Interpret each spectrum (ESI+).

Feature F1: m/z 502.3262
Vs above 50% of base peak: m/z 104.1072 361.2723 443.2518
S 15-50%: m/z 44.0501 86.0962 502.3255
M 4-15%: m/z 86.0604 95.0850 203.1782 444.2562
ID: Level 3: C24H50NO6P | [M+Na]+ | LPC O-16:1 or isomer.
Peak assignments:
86.0962: C5H12N+
95.0850: C7H11+
104.1072: C5H14NO+
443.2518: C21H41NaO6P+ (loss of C3H9N)
502.3255: precursor

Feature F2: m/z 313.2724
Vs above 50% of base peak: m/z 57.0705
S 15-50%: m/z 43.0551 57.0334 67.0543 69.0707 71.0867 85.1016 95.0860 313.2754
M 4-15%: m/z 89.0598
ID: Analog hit: MG 14:0 | [M+H-H2O]+ | delta +28.0313 | +C2H4. Ion formula C19H37O3+. Suggests C2H4 more (chain two carbons longer, or two methyls). The scaffold is a hypothesis.
Peak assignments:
57.0334: C3H5O+
57.0705: C4H9+
67.0543: C5H7+
69.0707: C5H9+
71.0867: C5H11+
85.1016: C6H13+
95.0860: C7H11+
313.2754: precursor

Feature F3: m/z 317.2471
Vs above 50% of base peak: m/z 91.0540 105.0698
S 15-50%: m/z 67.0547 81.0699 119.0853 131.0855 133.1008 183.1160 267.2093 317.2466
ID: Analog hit: 6-pentadeca-1,3,6,9-tetraenyloxan-2-one | CCCCCC=CCC=CCC=CC=CC1CCCC(=O)O1 | [M+H]+ | delta +14.0157 | +CH2. That gives C21H32O2 ([M+H]+). Likely change: one more CH2 (methylated form or homolog). The link is tentative.
Peak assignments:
67.0547: C5H7+
81.0699: C6H9+
91.0540: C7H7+
105.0698: C8H9+
119.0853: C9H11+
131.0855: C10H11+
133.1008: C10H13+
267.2093: C20H27+ (loss of CH6O2)
317.2466: precursor

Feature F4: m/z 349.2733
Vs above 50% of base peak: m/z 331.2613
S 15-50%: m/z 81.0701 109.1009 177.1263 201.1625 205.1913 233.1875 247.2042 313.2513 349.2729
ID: Ion formula C22H37O3+; adduct and structure open. Confidence 1.00.
Structure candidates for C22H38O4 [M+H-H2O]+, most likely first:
7-[2-(3-hydroxydec-1-enyl)-5-oxocyclopentyl]heptanoic acid, CCCCCCCC(O)C=CC1CCC(=O)C1CCCCCCC(=O)O: 0.12
CCCCCC(O)C=CC1CCC(=O)C1CCCCC(C)(C)CC(=O)O: 0.08
none of these: 0.80
Peak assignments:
81.0701: C6H9+
109.1009: C8H13+
177.1263: C12H17O+
201.1625: C15H21+
233.1875: C16H25O+
247.2042: C17H27O+
313.2513: C22H33O+ (loss of 2 H2O)
331.2613: C22H35O2+ (loss of H2O)
349.2729: precursor

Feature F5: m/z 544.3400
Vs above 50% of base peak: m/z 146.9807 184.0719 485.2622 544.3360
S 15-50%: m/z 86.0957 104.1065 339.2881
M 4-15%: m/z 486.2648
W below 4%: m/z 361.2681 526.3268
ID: Ion formula C26H52NNaO7P+; adduct and structure open. Confidence 1.00.
Peak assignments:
86.0957: C5H12N+
104.1065: C5H14NO+
146.9807: C2H5NaO4P+
485.2622: C23H43NaO7P+ (loss of C3H9N)
544.3360: precursor

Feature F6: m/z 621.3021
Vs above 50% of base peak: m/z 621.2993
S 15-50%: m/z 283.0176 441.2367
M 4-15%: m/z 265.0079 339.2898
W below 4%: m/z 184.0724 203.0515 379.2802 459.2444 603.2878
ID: Likely formula C27H51O12P ([M+Na]+, ion C27H51NaO12P+). Confidence 0.97.
Peak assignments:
203.0515: C6H12NaO6+
283.0176: C6H13NaO9P+
339.2898: C21H39O3+
441.2367: C21H39NaO6P+
603.2878: C27H49NaO11P+ (loss of H2O)
621.2993: precursor

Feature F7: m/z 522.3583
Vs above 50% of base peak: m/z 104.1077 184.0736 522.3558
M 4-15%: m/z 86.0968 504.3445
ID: Ion formula probably C26H53NO7P+. This ion alone may not settle the call. Confidence 0.73.
Peak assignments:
86.0968: C5H12N+
104.1077: C5H14NO+
504.3445: C26H51NO6P+ (loss of H2O)
522.3558: precursor

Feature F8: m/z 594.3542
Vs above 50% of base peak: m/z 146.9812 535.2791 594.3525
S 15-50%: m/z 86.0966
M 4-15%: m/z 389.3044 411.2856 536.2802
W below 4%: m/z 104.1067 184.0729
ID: Lipid LPC 22:4 (C30H54NO7P, [M+Na]+); chains and positions are not fixed. Confidence 0.96.
Peak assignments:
86.0966: C5H12N+
146.9812: C2H5NaO4P+
535.2791: C27H45NaO7P+ (loss of C3H9N)
594.3525: precursor

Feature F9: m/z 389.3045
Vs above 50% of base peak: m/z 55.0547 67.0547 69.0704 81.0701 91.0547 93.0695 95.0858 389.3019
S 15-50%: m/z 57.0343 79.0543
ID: Ion formula C25H41O3+; adduct and structure open. Confidence 1.00.
Peak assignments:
55.0547: C4H7+
57.0343: C3H5O+
67.0547: C5H7+
69.0704: C5H9+
79.0543: C6H7+
81.0701: C6H9+
91.0547: C7H7+
93.0695: C7H9+
95.0858: C7H11+
389.3019: precursor

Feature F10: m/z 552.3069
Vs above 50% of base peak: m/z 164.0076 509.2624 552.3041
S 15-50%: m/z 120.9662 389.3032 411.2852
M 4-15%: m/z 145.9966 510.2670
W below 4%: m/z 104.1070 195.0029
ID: Lipid LPE 22:4 (C27H48NO7P, [M+Na]+); chains and positions are not fixed. Confidence 0.91.
Peak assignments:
145.9966: C2H6NNaO3P+
164.0076: C2H8NNaO4P+
411.2852: C25H40NaO3+
509.2624: C25H43NaO7P+ (loss of C2H5N)
552.3041: precursor

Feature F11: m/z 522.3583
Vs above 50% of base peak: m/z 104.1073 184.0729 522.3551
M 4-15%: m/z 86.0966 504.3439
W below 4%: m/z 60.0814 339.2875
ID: C26H52NO7P, seen as [M+H]+: LPC 18:1.
Peak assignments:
60.0814: C3H10N+
86.0966: C5H12N+
104.1073: C5H14NO+
184.0729: C5H15NO4P+
339.2875: C21H39O3+
504.3439: C26H51NO6P+ (loss of H2O)
522.3551: precursor

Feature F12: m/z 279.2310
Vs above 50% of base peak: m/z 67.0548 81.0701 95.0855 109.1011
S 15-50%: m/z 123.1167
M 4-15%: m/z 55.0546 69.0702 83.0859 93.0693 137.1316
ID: [M+H]+ of FA 18:3, C18H30O2; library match, given at the level the spectrum supports. The chain is known only by its carbons and double bonds.
Peak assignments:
55.0546: C4H7+
67.0548: C5H7+
69.0702: C5H9+
81.0701: C6H9+
83.0859: C6H11+
93.0693: C7H9+
95.0855: C7H11+
109.1011: C8H13+
123.1167: C9H15+
137.1316: C10H17+

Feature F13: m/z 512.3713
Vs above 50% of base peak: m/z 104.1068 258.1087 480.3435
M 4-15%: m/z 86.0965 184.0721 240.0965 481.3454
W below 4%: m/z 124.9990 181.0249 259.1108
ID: Likely formula C25H54NO7P ([M+H]+, ion C25H55NO7P+). Likely class: Glycerophospholipids. Confidence 0.99.
Structure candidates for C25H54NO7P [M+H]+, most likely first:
1-O-(2-methoxyhexadecyl)-glycerol-3-phosphocholine, CCCCCCCCCCCCCCC(COCC(O)COP(=O)([O-])OCC[N+](C)(C)C)OC: 0.23
CCCCCCCCCCCCCCCC(OC)OCC(O)COP(=O)([O-])OCC[N+](C)(C)C (in silico): 0.13
none of these: 0.64
Peak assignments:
86.0965: C5H12N+
104.1068: C5H14NO+
184.0721: C5H15NO4P+
258.1087: C8H21NO6P+
480.3435: C24H51NO6P+ (loss of CH4O)

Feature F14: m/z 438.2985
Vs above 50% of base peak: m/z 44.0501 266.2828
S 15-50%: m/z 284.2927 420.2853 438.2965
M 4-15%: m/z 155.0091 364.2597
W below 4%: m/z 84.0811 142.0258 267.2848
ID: [M+H]+ of C21H44NO6P. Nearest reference: LPE O-16:1; the fit is partial. The chain is known only by its carbons and double bonds.
Peak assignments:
84.0811: C5H10N+
142.0258: C2H9NO4P+
155.0091: C3H8O5P+
266.2828: C18H36N+
284.2927: C18H38NO+
364.2597: C18H39NO4P+ (loss of C3H6O2)
420.2853: C21H43NO5P+ (loss of H2O)
438.2965: precursor

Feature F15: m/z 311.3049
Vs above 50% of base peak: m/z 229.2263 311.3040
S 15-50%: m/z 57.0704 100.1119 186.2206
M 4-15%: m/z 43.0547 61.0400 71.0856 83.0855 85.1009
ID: Formula C19H38N2O, ion [M+H]+. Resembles 1-cyclohexyl-3-dodecylurea (CCCCCCCCCCCCNC(=O)NC1CCCCC1) but not peak for peak; possibly an isomer. Chain isomers are possible.
Peak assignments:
43.0547: C3H7+
57.0704: C4H9+
71.0856: C5H11+
83.0855: C6H11+
85.1009: C6H13+
100.1119: C6H14N+
186.2206: C12H28N+
229.2263: C13H29N2O+ (loss of C6H10)
311.3040: precursor

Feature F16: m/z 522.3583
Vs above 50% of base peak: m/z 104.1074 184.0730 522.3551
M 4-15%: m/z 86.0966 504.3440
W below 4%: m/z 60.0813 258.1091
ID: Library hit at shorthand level: LPC 18:1 | C26H52NO7P | [M+H]+. The chain is known only by its carbons and double bonds.
Peak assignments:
60.0813: C3H10N+
86.0966: C5H12N+
104.1074: C5H14NO+
184.0730: C5H15NO4P+
258.1091: C8H21NO6P+
504.3440: C26H51NO6P+ (loss of H2O)
522.3551: precursor

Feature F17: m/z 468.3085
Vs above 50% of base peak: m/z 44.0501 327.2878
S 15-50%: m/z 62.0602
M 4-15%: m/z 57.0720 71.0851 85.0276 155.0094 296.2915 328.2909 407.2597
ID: Level 3: LPE 17:0 | C22H46NO7P | [M+H]+.
Peak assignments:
44.0501: C2H6N+
62.0602: C2H8NO+
71.0851: C5H11+
85.0276: C4H5O2+
155.0094: C3H8O5P+
296.2915: C19H38NO+
327.2878: C20H39O3+

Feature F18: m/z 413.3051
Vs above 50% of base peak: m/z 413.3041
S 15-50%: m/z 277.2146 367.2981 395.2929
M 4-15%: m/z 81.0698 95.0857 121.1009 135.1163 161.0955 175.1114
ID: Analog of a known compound (CC(CCC(=O)O)C1CCC2C3=CC=C4CC(=O)CCC4(C)C3CCC21C); mass difference +42.0470, +C3H6. That gives C27H40O3 ([M+H]+). The scaffold is a hypothesis.
Peak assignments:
95.0857: C7H11+
121.1009: C9H13+
135.1163: C10H15+
161.0955: C11H13O+
175.1114: C12H15O+
277.2146: C18H29O2+
395.2929: C27H39O2+ (loss of H2O)
413.3041: precursor

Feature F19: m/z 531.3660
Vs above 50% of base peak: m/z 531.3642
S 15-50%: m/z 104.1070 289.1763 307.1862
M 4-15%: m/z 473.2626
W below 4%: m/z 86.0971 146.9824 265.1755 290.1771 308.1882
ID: Likely formula C30H52O6 ([M+Na]+, ion C30H52NaO6+). Confidence 0.93.
Peak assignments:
265.1755: C14H26NaO3+
289.1763: C16H26NaO3+
307.1862: C16H28NaO4+
531.3642: precursor

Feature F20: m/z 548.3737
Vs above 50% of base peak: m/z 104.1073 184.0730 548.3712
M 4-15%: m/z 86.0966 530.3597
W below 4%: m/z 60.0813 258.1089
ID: lysophosphatidylcholine; LPC 20:2; C28H54NO7P; [M+H]+.
Peak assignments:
86.0966: C5H12N+
104.1073: C5H14NO+
184.0730: C5H15NO4P+
530.3597: C28H53NO6P+ (loss of H2O)
548.3712: precursor

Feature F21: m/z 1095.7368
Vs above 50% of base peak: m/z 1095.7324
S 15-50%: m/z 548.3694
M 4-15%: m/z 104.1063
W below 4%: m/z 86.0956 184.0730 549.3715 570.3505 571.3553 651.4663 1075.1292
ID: No confident match or formula.

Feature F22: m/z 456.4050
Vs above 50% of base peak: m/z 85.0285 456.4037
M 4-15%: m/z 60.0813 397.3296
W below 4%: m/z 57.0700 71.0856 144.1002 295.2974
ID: acylcarnitine; CAR 20:0; C27H53NO4; [M+H]+.
Peak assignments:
60.0813: C3H10N+
85.0285: C4H5O2+
397.3296: C24H45O4+ (loss of C3H9N)
456.4037: precursor

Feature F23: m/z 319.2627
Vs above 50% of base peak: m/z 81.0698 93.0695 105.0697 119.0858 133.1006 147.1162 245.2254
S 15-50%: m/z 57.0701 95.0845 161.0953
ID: Ion formula C21H35O2+; adduct and structure open. Confidence 0.99.
Peak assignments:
57.0701: C4H9+
81.0698: C6H9+
93.0695: C7H9+
95.0845: C7H11+
105.0697: C8H9+
119.0858: C9H11+
133.1006: C10H13+
147.1162: C11H15+
161.0953: C11H13O+
245.2254: C18H29+ (loss of C3H6O2)

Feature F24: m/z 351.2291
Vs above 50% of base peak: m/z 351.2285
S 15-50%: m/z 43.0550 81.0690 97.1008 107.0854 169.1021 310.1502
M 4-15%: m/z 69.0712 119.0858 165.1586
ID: Ion formula C22H32NaO2+; adduct and structure open. This ion alone may not settle the call. Confidence 0.98.
Peak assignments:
43.0550: C3H7+
69.0712: C5H9+
81.0690: C6H9+
97.1008: C7H13+
107.0854: C8H11+
119.0858: C9H11+
169.1021: C13H13+
351.2285: precursor

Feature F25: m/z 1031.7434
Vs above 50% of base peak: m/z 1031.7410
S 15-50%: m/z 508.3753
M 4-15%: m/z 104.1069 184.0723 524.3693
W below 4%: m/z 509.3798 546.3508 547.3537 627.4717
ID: Unknown.

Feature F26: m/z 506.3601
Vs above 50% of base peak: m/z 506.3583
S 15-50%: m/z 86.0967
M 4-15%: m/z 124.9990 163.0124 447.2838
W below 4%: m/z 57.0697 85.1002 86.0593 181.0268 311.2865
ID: Ion formula C26H53NO6P+; adduct and structure open. Confidence 1.00.
Peak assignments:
57.0697: C4H9+
85.1002: C6H13+
86.0593: C4H8NO+
86.0967: C5H12N+
124.9990: C2H6O4P+
447.2838: C23H44O6P+ (loss of C3H9N)
506.3583: precursor

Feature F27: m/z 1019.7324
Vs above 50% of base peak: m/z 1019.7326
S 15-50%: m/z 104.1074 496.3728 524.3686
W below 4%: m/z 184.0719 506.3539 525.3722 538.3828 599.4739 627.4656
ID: Unknown.

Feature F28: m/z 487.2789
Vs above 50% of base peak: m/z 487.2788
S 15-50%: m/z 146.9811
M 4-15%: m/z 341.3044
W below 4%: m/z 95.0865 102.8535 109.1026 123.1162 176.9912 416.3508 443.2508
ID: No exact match. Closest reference: LPA 18:0 ([M+Na]+ 461.2639), shifted by +26.0157 (+C2H2). Likely C23H45O7P, observed as [M+Na]+. Treat the relationship as a lead only.
Peak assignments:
95.0865: C7H11+
123.1162: C9H15+
146.9811: C2H5NaO4P+
176.9912: C3H7NaO5P+
341.3044: C21H41O3+
487.2788: precursor

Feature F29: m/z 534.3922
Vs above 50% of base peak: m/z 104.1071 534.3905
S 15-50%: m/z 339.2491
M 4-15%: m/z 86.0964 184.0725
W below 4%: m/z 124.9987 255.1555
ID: Ion formula C28H57NO6P+; adduct and structure open. Likely class: Glycerophospholipids. Confidence 0.99.
Peak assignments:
86.0964: C5H12N+
104.1071: C5H14NO+
184.0725: C5H15NO4P+
534.3905: precursor

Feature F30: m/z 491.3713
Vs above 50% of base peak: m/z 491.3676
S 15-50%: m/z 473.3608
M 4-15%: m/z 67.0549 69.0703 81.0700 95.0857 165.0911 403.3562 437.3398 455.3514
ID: Ion formula C30H51O5+; adduct and structure open. Confidence 1.00.
Peak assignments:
67.0549: C5H7+
69.0703: C5H9+
81.0700: C6H9+
95.0857: C7H11+
165.0911: C10H13O2+
403.3562: C27H47O2+ (loss of C3H4O3)
437.3398: C30H45O2+ (loss of 3 H2O)
455.3514: C30H47O3+ (loss of 2 H2O)
473.3608: C30H49O4+ (loss of H2O)
491.3676: precursor

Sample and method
Organism: Homo sapiens
Mass spectrometer: 6545 Q-TOF LC/MS
Study: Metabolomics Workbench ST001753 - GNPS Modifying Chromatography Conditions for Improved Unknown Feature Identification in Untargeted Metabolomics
